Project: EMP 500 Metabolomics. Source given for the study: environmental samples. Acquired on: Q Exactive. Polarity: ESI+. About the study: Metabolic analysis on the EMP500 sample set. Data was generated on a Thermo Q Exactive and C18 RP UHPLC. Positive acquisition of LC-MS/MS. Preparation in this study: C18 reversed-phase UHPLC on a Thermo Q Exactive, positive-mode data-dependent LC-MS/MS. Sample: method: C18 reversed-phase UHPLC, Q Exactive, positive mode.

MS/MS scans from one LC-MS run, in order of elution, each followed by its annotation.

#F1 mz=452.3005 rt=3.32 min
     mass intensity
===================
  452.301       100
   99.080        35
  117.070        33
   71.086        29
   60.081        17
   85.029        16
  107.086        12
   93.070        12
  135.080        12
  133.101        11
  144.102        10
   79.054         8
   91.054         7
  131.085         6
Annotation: Level 3: CAR 18:4;O2 | C25H41NO6 | [M+H]+.
Fragment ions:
  60.081 C3H10N+
  71.086 C5H11+
  79.054 C6H7+
  85.029 C4H5O2+
  91.054 C7H7+
  93.070 C7H9+
  99.080 C6H11O+
  107.086 C8H11+
  117.070 C9H9+
  131.085 C10H11+
  133.101 C10H13+
  135.080 C9H11O+
  144.102 C7H14NO2+
  452.301 C25H42NO6+ precursor

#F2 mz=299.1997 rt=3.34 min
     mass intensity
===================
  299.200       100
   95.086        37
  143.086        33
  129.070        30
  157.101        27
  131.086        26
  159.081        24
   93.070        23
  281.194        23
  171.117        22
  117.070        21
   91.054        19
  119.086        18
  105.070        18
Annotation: The ion is C20H27O2+.
Fragment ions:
  91.054 C7H7+
  93.070 C7H9+
  95.086 C7H11+
  105.070 C8H9+ (C12H18O2 lost)
  117.070 C9H9+ (C11H18O2 lost)
  119.086 C9H11+ (C11H16O2 lost)
  129.070 C10H9+ (C10H18O2 lost)
  131.086 C10H11+ (C10H16O2 lost)
  143.086 C11H11+ (C9H16O2 lost)
  157.101 C12H13+ (C8H14O2 lost)
  159.081 C11H11O+ (C9H16O lost)
  171.117 C13H15+ (C7H12O2 lost)
  299.200 C20H27O2+ precursor

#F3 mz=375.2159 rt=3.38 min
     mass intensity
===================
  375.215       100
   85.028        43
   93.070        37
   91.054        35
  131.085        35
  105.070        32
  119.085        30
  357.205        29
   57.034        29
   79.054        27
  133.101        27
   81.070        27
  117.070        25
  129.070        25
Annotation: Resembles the [M+H]+ spectrum of Bufarenogin (CC12CCC(O)CC1CCC1C2C(=O)C(O)C2(C)C(c3ccc(=O)oc3)CCC12O, m/z 417.2272); the precursor differs by -C2H2O. Ion C22H31O5+, neutral C22H30O5. The link is tentative.
Fragment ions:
  79.054 C6H7+
  81.070 C6H9+
  91.054 C7H7+
  93.070 C7H9+
  105.070 C8H9+
  117.070 C9H9+
  119.085 C9H11+
  129.070 C10H9+
  131.085 C10H11+
  133.101 C10H13+
  357.205 C22H29O4+ (H2O lost)
  375.215 C22H31O5+ precursor

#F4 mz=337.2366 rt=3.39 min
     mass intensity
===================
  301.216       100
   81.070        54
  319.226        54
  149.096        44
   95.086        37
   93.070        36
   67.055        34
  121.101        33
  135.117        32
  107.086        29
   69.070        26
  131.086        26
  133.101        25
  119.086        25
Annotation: Likely formula C20H32O4 ([M+H]+, ion C20H33O4+).
Chance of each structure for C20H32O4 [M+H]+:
  PGB1, CCCCCC(O)C=CC1=C(CCCCCCC(=O)O)C(=O)CC1 (0.16)
  not listed (0.84)
Fragment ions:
  67.055 C5H7+
  69.070 C5H9+
  81.070 C6H9+
  93.070 C7H9+
  95.086 C7H11+
  107.086 C8H11+
  119.086 C9H11+
  121.101 C9H13+
  131.086 C10H11+
  133.101 C10H13+
  135.117 C10H15+
  149.096 C10H13O+ (C10H20O3 lost)
  301.216 C20H29O2+ (2 H2O lost)
  319.226 C20H31O3+ (H2O lost)

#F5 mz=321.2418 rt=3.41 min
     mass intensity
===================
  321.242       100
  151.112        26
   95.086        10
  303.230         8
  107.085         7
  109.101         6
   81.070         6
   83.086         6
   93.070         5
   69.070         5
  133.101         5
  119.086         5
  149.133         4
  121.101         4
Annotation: The ion is C20H33O3+.
Fragment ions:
  69.070 C5H9+
  81.070 C6H9+
  83.086 C6H11+
  93.070 C7H9+
  95.086 C7H11+
  107.085 C8H11+
  109.101 C8H13+
  119.086 C9H11+
  121.101 C9H13+
  133.101 C10H13+ (C10H20O3 lost)
  149.133 C11H17+ (C9H16O3 lost)
  151.112 C10H15O+ (C10H18O2 lost)
  303.230 C20H31O2+ (H2O lost)
  321.242 C20H33O3+ precursor

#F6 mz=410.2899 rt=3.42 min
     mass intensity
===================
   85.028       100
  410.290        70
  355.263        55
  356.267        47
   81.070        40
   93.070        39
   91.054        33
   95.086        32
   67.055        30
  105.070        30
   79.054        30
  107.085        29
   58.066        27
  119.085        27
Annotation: Lipid: CAR 16:3;O (C23H39NO5, [M+H]+).
Fragment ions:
  58.066 C3H8N+
  67.055 C5H7+
  79.054 C6H7+
  81.070 C6H9+
  85.028 C4H5O2+
  91.054 C7H7+
  93.070 C7H9+
  95.086 C7H11+
  105.070 C8H9+
  107.085 C8H11+
  119.085 C9H11+
  410.290 C23H40NO5+ precursor

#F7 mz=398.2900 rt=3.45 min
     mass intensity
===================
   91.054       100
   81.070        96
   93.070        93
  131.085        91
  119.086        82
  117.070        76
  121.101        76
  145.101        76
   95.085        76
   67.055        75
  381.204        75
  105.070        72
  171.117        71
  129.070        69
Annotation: The ion is C22H40NO5+.
Fragment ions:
  67.055 C5H7+
  81.070 C6H9+
  91.054 C7H7+
  93.070 C7H9+
  95.085 C7H11+
  105.070 C8H9+
  117.070 C9H9+
  119.086 C9H11+
  121.101 C9H13+
  129.070 C10H9+
  131.085 C10H11+
  145.101 C11H13+
  171.117 C13H15+

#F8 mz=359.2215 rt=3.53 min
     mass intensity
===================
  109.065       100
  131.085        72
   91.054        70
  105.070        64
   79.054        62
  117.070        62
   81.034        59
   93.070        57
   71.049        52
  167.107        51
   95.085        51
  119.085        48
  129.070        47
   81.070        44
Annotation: Likely formula C22H30O4 ([M+H]+, ion C22H31O4+).
Chance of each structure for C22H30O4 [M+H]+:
  Canrenoic acid, CC12CCC(=O)C=C1C=CC1C2CCC2(C)C1CCC2(O)CCC(=O)O (0.23)
  13-epi-13-J4-NeuroP, CCC1C(=O)C=CC1C=CC(O)CC=CCC=CCC=CCCC(=O)O (0.04)
  not listed (0.73)
Fragment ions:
  71.049 C4H7O+
  79.054 C6H7+
  81.034 C5H5O+
  81.070 C6H9+
  91.054 C7H7+
  93.070 C7H9+
  95.085 C7H11+
  105.070 C8H9+
  109.065 C7H9O+
  117.070 C9H9+
  119.085 C9H11+
  129.070 C10H9+
  131.085 C10H11+
  167.107 C10H15O2+ (C12H16O2 lost)
